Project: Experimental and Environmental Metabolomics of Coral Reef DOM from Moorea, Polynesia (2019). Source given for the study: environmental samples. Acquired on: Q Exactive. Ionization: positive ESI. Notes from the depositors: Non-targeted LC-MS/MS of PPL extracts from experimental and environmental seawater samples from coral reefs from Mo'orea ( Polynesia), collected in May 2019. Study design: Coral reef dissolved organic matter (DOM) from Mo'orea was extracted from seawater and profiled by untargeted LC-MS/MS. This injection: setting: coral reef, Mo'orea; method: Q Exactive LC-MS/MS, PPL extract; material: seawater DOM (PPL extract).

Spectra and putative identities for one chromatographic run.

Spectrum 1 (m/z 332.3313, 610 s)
strong (>30%): 332.3312 [precursor] 91.0542 [C7H7+]
medium (5-30%): 240.2686 [C16H34N+ loss of C7H8]
Result: Benzyl-dimethyl-tetradecylammonium, CCCCCCCCCCCCCC[N+](C)(C)Cc1ccccc1 or a close isomer (C23H42N, [M]+). Estimated probability 0.99.
Chance of each structure for C23H42N [M]+: 0.99 Benzyl-dimethyl-tetradecylammonium, CCCCCCCCCCCCCC[N+](C)(C)Cc1ccccc1 | 0.01 something else

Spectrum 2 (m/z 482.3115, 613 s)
strong (>30%): 433.2614 415.2477 [C25H35O5+ loss of CH9NO2] 233.1537 [C15H21O2+] 183.1018 179.1066 [C11H15O2+] 167.1068 165.0911 159.1169 [C12H15+] 153.0910 151.1118 [C10H15O+] 149.0962 145.1012 137.0961 135.0805 133.1012 125.0961 123.0805 121.1012 119.0856 [C9H11+] 111.0804 [C7H11O+] 109.0649 [C7H9O+] 107.0855 [C8H11+] 99.0441 [C5H7O2+] 95.0856 [C7H11+] 95.0492 [C6H7O+] 93.0700 [C7H9+] 85.0649 [C5H9O+] 81.0701 [C6H9+]
Result: Likely formula C26H40O7 ([M+NH4]+, ion C26H44NO7+). Estimated probability 0.92.

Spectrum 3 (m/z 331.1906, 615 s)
strong (>30%): 313.1801 [C20H25O3+ loss of H2O] 187.1119 [C13H15O+] 147.0805 [C10H11O+] 121.0648 119.0856 [C9H11+] 95.0856 [C7H11+]
medium (5-30%): 331.1899 [precursor] 185.0963 [C13H13O+] 175.1120 [C12H15O+] 173.0963 [C12H13O+] 149.0963 139.1118 [C9H15O+] 135.0805 133.1013 129.0547 [C6H9O3+] 125.0962 123.0804 121.1012 111.0805 [C7H11O+] 111.0441 [C6H7O2+] 109.0649 [C7H9O+] 107.0856 [C8H11+] 105.0698 [C8H9+] 99.0441 [C5H7O2+] 95.0492 [C6H7O+] 93.0700 [C7H9+] 85.0649 [C5H9O+] 81.0701 [C6H9+]
Result: Ion formula C20H27O4+; adduct and structure open. Estimated probability 1.00.

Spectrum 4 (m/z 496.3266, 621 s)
strong (>30%): 461.2928 223.1325 [C13H19O3+] 205.1225 [C13H17O2+] 183.1020 175.1117 [C12H15O+] 167.1068 165.0911 159.1170 [C12H15+] 153.0910 151.1119 [C10H15O+] 149.0962 147.1169 [C11H15+] 145.1013 135.0805 133.1012 125.0962 123.0805 121.1012 119.0856 [C9H11+] 111.0805 [C7H11O+] 109.0649 [C7H9O+] 107.0856 [C8H11+] 99.0441 [C5H7O2+] 95.0856 [C7H11+] 95.0492 [C6H7O+] 93.0700 [C7H9+] 85.0649 [C5H9O+] 81.0701 [C6H9+]
Result: Likely formula C27H42O7 ([M+NH4]+, ion C27H46NO7+). Estimated probability 0.93.

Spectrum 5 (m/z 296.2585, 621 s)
strong (>30%): 279.2320 [C18H31O2+ loss of NH3] 183.1381 [C11H19O2+] 141.1274 [C9H17O+] 123.1169 [C9H15+] 121.1013 95.0856 [C7H11+] 81.0701 [C6H9+]
medium (5-30%): 296.2600 [precursor] 261.2215 [C18H29O+ loss of H2O + NH3] 251.2372 [C17H31O+ loss of CH3NO] 243.2108 [C18H27+ loss of 2 H2O + NH3] 233.2266 [C17H29+ loss of CH5NO2] 219.1746 [C15H23O+ loss of C3H11NO] 203.1277 169.1588 [C11H21O+] 156.1384 [C9H18NO+] 153.1275 [C10H17O+] 139.1118 [C9H15O+] 135.1169 [C10H15+] 125.0962 123.0805 119.0857 [C9H11+] 109.1013 [C8H13+] 107.0856 [C8H11+] 97.1013 [C7H13+] 93.0700 [C7H9+] 83.0857 [C6H11+] 79.0545 [C6H7+]
Result: Ion formula C18H34NO2+; adduct and structure open. Estimated probability 1.00.

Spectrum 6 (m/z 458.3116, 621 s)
strong (>30%): 237.1485 [C14H21O3+] 209.1172 [C12H17O3+] 183.1019 179.1068 [C11H15O2+] 167.1069 165.0913 155.1068 [C9H15O2+] 151.1118 [C10H15O+] 151.0756 149.0963 137.0963 133.1013 125.0962 123.0805 121.1013 111.0805 [C7H11O+] 109.0649 [C7H9O+] 107.0856 [C8H11+] 99.0441 [C5H7O2+] 95.0856 [C7H11+] 93.0700 [C7H9+] 85.0650 [C5H9O+]
medium (5-30%): 207.1379 [C13H19O2+] 153.0912 141.0911 [C8H13O2+] 119.0856 [C9H11+] 95.0492 [C6H7O+] 81.0701 [C6H9+]
Result: Likely formula C24H40O7 ([M+NH4]+, ion C24H44NO7+). Estimated probability 0.94.

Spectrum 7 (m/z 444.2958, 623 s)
strong (>30%): 241.1434 [C13H21O4+] 239.1276 [C13H19O4+] 223.1328 [C13H19O3+] 211.1327 [C12H19O3+] 207.1379 [C13H19O2+] 205.1224 [C13H17O2+] 183.1017 179.1067 [C11H15O2+] 167.1067 151.1118 [C10H15O+] 125.0962 111.0805 [C7H11O+] 107.0855 [C8H11+] 99.0441 [C5H7O2+] 97.0649 [C6H9O+] 95.0855 [C7H11+] 95.0492 [C6H7O+] 85.0649 [C5H9O+]
medium (5-30%): 395.2419 [C22H35O6+ loss of CH7NO] 225.1483 [C13H21O3+] 221.1172 [C13H17O3+] 165.0912 153.0911 149.0962 123.0805 121.1012 109.0648 [C7H9O+] 93.0699 [C7H9+]
Result: Ion formula C23H42NO7+; adduct and structure open. Estimated probability 0.97.

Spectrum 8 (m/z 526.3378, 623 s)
strong (>30%): 459.2692 295.1909 [C17H27O4+] 223.1322 [C13H19O3+] 205.1224 [C13H17O2+] 183.1019 179.1068 [C11H15O2+] 167.1068 165.0911 153.0912 151.1118 [C10H15O+] 149.0963 145.1013 141.0910 [C8H13O2+] 135.0805 133.1013 127.0754 125.0962 123.0805 121.1012 119.0856 [C9H11+] 111.0805 [C7H11O+] 109.0649 [C7H9O+] 107.0856 [C8H11+] 99.0441 [C5H7O2+] 95.0856 [C7H11+] 95.0492 [C6H7O+] 93.0700 [C7H9+] 85.0649 [C5H9O+]
Result: Likely formula C28H44O8 ([M+NH4]+, ion C28H48NO8+). Estimated probability 0.90.

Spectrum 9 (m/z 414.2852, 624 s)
strong (>30%): 365.2326 [C21H33O5+ loss of CH7NO] 347.2216 [C21H31O4+ loss of CH9NO2] 211.1327 [C12H19O3+] 209.1533 [C13H21O2+] 193.1224 [C12H17O2+] 183.1018 175.1118 [C12H15O+] 167.1067 165.0912 151.1118 [C10H15O+] 147.1169 [C11H15+] 137.0962 121.1012 119.0856 [C9H11+] 109.1013 [C8H13+] 109.0649 [C7H9O+] 107.0856 [C8H11+] 99.0442 [C5H7O2+] 95.0856 [C7H11+] 85.0649 [C5H9O+]
medium (5-30%): 207.1380 [C13H19O2+] 179.1066 [C11H15O2+] 153.0910 149.0963 133.1012 125.0962 93.0699 [C7H9+] 81.0701 [C6H9+]
Result: Likely formula C22H36O6 ([M+NH4]+, ion C22H40NO6+). Estimated probability 0.97.

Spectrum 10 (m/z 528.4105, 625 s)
strong (>30%): 133.0860 89.0598 [C4H9O2+]
medium (5-30%): 511.3837 [C26H55O9+ loss of NH3] 371.2280 [C16H35O9+] 229.2164 [C14H29O2+] 207.1380 [C13H19O2+] 183.1018 177.1122 [C8H17O4+] 169.1225 [C10H17O2+] 167.1068 165.0912 153.0912 151.1118 [C10H15O+] 149.0962 135.0805 125.0962 123.0805 121.1012 117.0910 [C6H13O2+] 111.0805 [C7H11O+] 109.0649 [C7H9O+] 107.0855 [C8H11+] 99.0441 [C5H7O2+] 95.0856 [C7H11+] 95.0492 [C6H7O+] 93.0699 [C7H9+] 85.1013 [C6H13+] 85.0649 [C5H9O+]
Result: Likely formula C26H54O9 ([M+NH4]+, ion C26H58NO9+). Estimated probability 0.94.
Chance of each structure for C26H54O9 [M+NH4]+: 0.46 CCCCCCCCCCOCCOCCOCCOCCOCCOCCOCCOCCO | 0.05 CC(C)CCCCCCCOCCOCCOCCOCCOCCOCCOCCOCCO | 0.49 something else

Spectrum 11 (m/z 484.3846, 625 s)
strong (>30%): 133.0859 89.0597 [C4H9O2+]
medium (5-30%): 467.3581 [C24H51O8+ loss of NH3] 327.2014 [C14H31O8+] 273.2424 229.2163 [C14H29O2+] 177.1123 [C8H17O4+] 85.1013 [C6H13+]
weak (<5%): 417.2650 283.1751 239.1483 223.1326 221.1384 185.1899 183.1017 167.1067 151.1118 141.1638 125.0961 117.0910 [C6H13O2+] 109.0649 99.1169 99.0441 95.0855 93.0699 87.0442 85.0649 83.0857
Result: Likely formula C24H50O8 ([M+NH4]+, ion C24H54NO8+). Likely class: Organooxygen compounds. Estimated probability 0.98.
Chance of each structure for C24H50O8 [M+NH4]+: 0.50 CCCCCCCCCCOCCOCCOCCOCCOCCOCCOCCO | 0.50 something else

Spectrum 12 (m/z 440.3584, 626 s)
strong (>30%): 133.0859 89.0597 [C4H9O2+]
medium (5-30%): 423.3317 [C22H47O7+ loss of NH3] 283.1751 [C12H27O7+] 229.2163 [C14H29O2+] 177.1122 [C8H17O4+] 85.1013 [C6H13+]
weak (<5%): 273.2425 239.1485 195.1225 185.1901 141.1637 117.0910 87.0442 83.0857
Result: Likely formula C22H46O7 ([M+NH4]+, ion C22H50NO7+). Likely class: Organooxygen compounds. Estimated probability 1.00.
Chance of each structure for C22H46O7 [M+NH4]+: 0.45 CCCCCCCCCCOCCOCCOCCOCCOCCOCCO | 0.06 CC(C)CCCCCCCOCCOCCOCCOCCOCCOCCO | 0.49 something else

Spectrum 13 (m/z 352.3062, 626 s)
strong (>30%): 195.1227 [C8H19O5+] 133.0860 89.0598
medium (5-30%): 335.2794 [C18H39O5+ loss of NH3] 177.1122 151.0966 [C6H15O4+] 107.0703 [C4H11O3+] 85.1013 [C6H13+]
weak (<5%): 229.2165 83.0857
Result: Likely formula C18H38O5 ([M+NH4]+, ion C18H42NO5+). Likely class: Organooxygen compounds. Estimated probability 0.99.
Chance of each structure for C18H38O5 [M+NH4]+: 0.37 2-[2-[2-(2-decoxyethoxy)ethoxy]ethoxy]ethanol, CCCCCCCCCCOCCOCCOCCOCCO | 0.05 2-[2-[2-[2-(8-methylnonoxy)ethoxy]ethoxy]ethoxy]ethanol, CC(C)CCCCCCCOCCOCCOCCOCCO | 0.58 something else

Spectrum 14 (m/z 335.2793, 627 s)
strong (>30%): 133.0860 89.0598
medium (5-30%): 335.2794 [precursor] 195.1228 [C8H19O5+] 177.1126 151.0966 [C6H15O4+] 107.0703 [C4H11O3+] 85.1013 [C6H13+]
weak (<5%): 317.2119 299.2010 151.1118 149.0963 147.1169 135.0805 125.0962 123.0805 121.1012 119.0857 109.0649 107.0855 105.0700 99.0441 95.0856 95.0491 93.0699 85.0649 83.0857 81.0701
Result: Likely formula C18H38O5 ([M+H]+, ion C18H39O5+). Likely class: Organooxygen compounds. Estimated probability 0.97.
Chance of each structure for C18H38O5 [M+H]+: 0.30 2-[2-[2-(2-decoxyethoxy)ethoxy]ethoxy]ethanol, CCCCCCCCCCOCCOCCOCCOCCO | 0.07 2-[2-[2-[2-(3-methylnonoxy)ethoxy]ethoxy]ethoxy]ethanol, CCCCCCC(C)CCOCCOCCOCCOCCO | 0.06 2-[2-[2-[2-(8-methylnonoxy)ethoxy]ethoxy]ethoxy]ethanol, CC(C)CCCCCCCOCCOCCOCCOCCO | 0.03 2-[2-[2-[2-(7-methylnonoxy)ethoxy]ethoxy]ethoxy]ethanol, CCC(C)CCCCCCOCCOCCOCCOCCO | 0.54 something else

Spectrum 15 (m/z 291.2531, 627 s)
strong (>30%): 89.0598
medium (5-30%): 151.0966 [C6H15O4+] 133.0860 107.0704 [C4H11O3+] 85.1013 [C6H13+]
weak (<5%): 273.1824 217.1046 203.0890 189.0737 175.0568 171.1170 163.1116 159.1171 149.0963 147.1168 145.1013 135.0805 123.0805 121.1012 119.0855 109.0649 107.0856 95.0856 93.0699 85.0649 83.0857 81.0700
Result: Likely formula C16H34O4 ([M+H]+, ion C16H35O4+). Likely class: Organooxygen compounds. Estimated probability 0.95.
Chance of each structure for C16H34O4 [M+H]+: 0.30 2-[2-(2-decoxyethoxy)ethoxy]ethanol, CCCCCCCCCCOCCOCCOCCO | 0.16 2-[2-[2-(8-methylnonoxy)ethoxy]ethoxy]ethanol, CC(C)CCCCCCCOCCOCCOCCO | 0.06 2-[2-[2-(7-methylnonoxy)ethoxy]ethoxy]ethanol, CCC(C)CCCCCCOCCOCCOCCO | 0.06 2-[2-[2-(3-methylnonoxy)ethoxy]ethoxy]ethanol, CCCCCCC(C)CCOCCOCCOCCO | 0.42 something else

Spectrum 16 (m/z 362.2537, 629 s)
strong (>30%): 185.1537 [C11H21O2+] 161.0809 [C7H13O4+] 153.1274 [C10H17O+] 143.0704 [C7H11O3+] 129.0546 [C6H9O3+] 115.0754 [C6H11O2+] 111.0441 [C6H7O2+]
medium (5-30%): 331.2117 [C17H31O6+ loss of CH5N] 313.2017 [C17H29O5+ loss of CH7NO] 299.1855 [C16H27O5+ loss of C2H9NO] 281.1748 [C16H25O4+ loss of C2H11NO2] 147.0652 [C6H11O4+] 135.1168 [C10H15+] 107.0856 [C8H11+] 101.0598 [C5H9O2+] 97.0649 [C6H9O+] 95.0855 [C7H11+] 83.0493 [C5H7O+]
weak (<5%): 295.1909 [C17H27O4+ loss of CH9NO2] 203.1640 [C11H23O3+] 171.1380 127.0754 111.0805 109.1013 93.0700 85.0650 83.0857 81.0701 [C6H9+]
Result: Ion formula C18H36NO6+; adduct and structure open. Estimated probability 1.00.

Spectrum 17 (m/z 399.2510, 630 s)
strong (>30%): 299.1620 [C12H28O6P+ from *OP(=O)(OCCOCCCC)OCCOCCCC] 199.0731 [C6H16O5P+]
medium (5-30%): 399.2526 [precursor] 143.0105 [C2H8O5P+] 124.9999 [C2H6O4P+] 101.0962 [C6H13O+ from *CCOCCCC] 98.9842 [H4O4P+] 83.0857 [C6H11+]
weak (<5%): 243.0996 [C8H20O6P+] 225.0891 [C8H18O5P+]
Result: [M+H]+ of Tri(butoxyethyl)phosphate (C18H39O7P); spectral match. CCCCOCCOP(=O)(OCCOCCCC)OCCOCCCC

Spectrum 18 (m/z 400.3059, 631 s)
strong (>30%): 300.1655 271.1543 [C14H23O5+] 267.1594 200.0765 199.0731 165.0912 121.0649 89.0598
medium (5-30%): 383.2805 [C22H39O5+ loss of NH3] 299.1620 229.1799 [C13H25O3+] 209.1174 [C12H17O3+] 183.1018 179.1068 [C11H15O2+] 169.0415 167.1068 151.1119 [C10H15O+] 143.0105 133.0860 123.0805 121.1013 102.0995 101.0962 [C6H13O+] 98.9843 95.0856 [C7H11+] 93.0699 [C7H9+] 84.0890 83.0857 [C6H11+]
Result: Likely formula C22H38O5 ([M+NH4]+, ion C22H42NO5+). Likely class: Benzene and substituted derivatives. Estimated probability 0.95.
Chance of each structure for C22H38O5 [M+NH4]+: 0.44 Triton X-45(n=4), CC(C)(C)CC(C)(C)c1ccc(OCCOCCOCCOCCO)cc1 | 0.56 something else

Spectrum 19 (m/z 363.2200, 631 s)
strong (>30%): 105.0005 [C3H5O2S+]
medium (5-30%): 177.0217 [C6H9O4S+] 85.1013 [C6H13+]
weak (<5%): 195.0323 149.0962 123.0111 107.0855 95.0856 77.0058
Result: Likely formula C18H34O5S ([M+H]+, ion C18H35O5S+). Likely class: Carboxylic acids and derivatives. Estimated probability 0.96.
Chance of each structure for C18H34O5S [M+H]+: 0.12 CCCCCCCCCCCCOC(=O)CCS(=O)CCC(=O)O (in silico) | 0.88 something else

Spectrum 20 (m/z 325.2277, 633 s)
strong (>30%): 325.2277 [precursor] 176.1071 [C11H14NO+]
medium (5-30%): 296.1886 281.1649 [C18H21N2O+ loss of C3H8]
weak (<5%): 107.0856 99.0441 95.0856 93.0700
Result: Ion formula C21H29N2O+; adduct and structure open. Likely class: Benzene and substituted derivatives. Estimated probability 1.00.

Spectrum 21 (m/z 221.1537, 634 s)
strong (>30%): 221.1538 [precursor] 193.1588 [C13H21O+ loss of CO] 165.0912
medium (5-30%): 203.1432 [C14H19O+ loss of H2O] 185.1326 [C14H17+ loss of 2 H2O] 179.1431 [C12H19O+ loss of C2H2O] 153.0911 147.0805 [C10H11O+ loss of C4H10O] 119.0856 [C9H11+] 107.0856 [C8H11+]
weak (<5%): 203.1070 175.1120 [C12H15O+ loss of C2H6O] 163.1119 [C11H15O+ loss of C3H6O] 161.1325 [C12H17+ loss of C2H4O2] 161.0961 [C11H13O+ loss of C3H8O] 157.1014 [C12H13+ loss of C2H8O2] 145.1011 137.0962 135.1169 [C10H15+ loss of C4H6O2] 135.0806 133.1012 123.0805 121.1013 109.1013 [C8H13+] 105.0700 [C8H9+] 95.0856 [C7H11+] 95.0492 [C6H7O+] 93.0699 [C7H9+]
Result: Likely formula C14H20O2 ([M+H]+, ion C14H21O2+). Estimated probability 0.94.

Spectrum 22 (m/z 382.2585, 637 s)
strong (>30%): 333.2064 [C20H29O4+ loss of CH7NO] 315.1958 [C20H27O3+ loss of CH9NO2] 297.1852 [C20H25O2+ loss of CH11NO3] 187.1118 [C13H15O+] 169.1224 [C10H17O2+] 151.1118 [C10H15O+] 135.0805
medium (5-30%): 279.1747 [C20H23O+] 251.1637 [C15H23O3+] 241.1432 [C13H21O4+] 205.1225 [C13H17O2+] 203.1066 [C13H15O2+] 199.1119 [C14H15O+] 183.1018 173.0964 [C12H13O+] 165.0912 159.0806 [C11H11O+] 133.1013 125.0962 123.0805 121.0648 111.0805 [C7H11O+] 109.0649 [C7H9O+] 107.0856 [C8H11+] 95.0856 [C7H11+] 93.0700 [C7H9+] 85.0649 [C5H9O+] 81.0701 [C6H9+]
Result: Ion formula C21H36NO5+; adduct and structure open. Estimated probability 0.99.
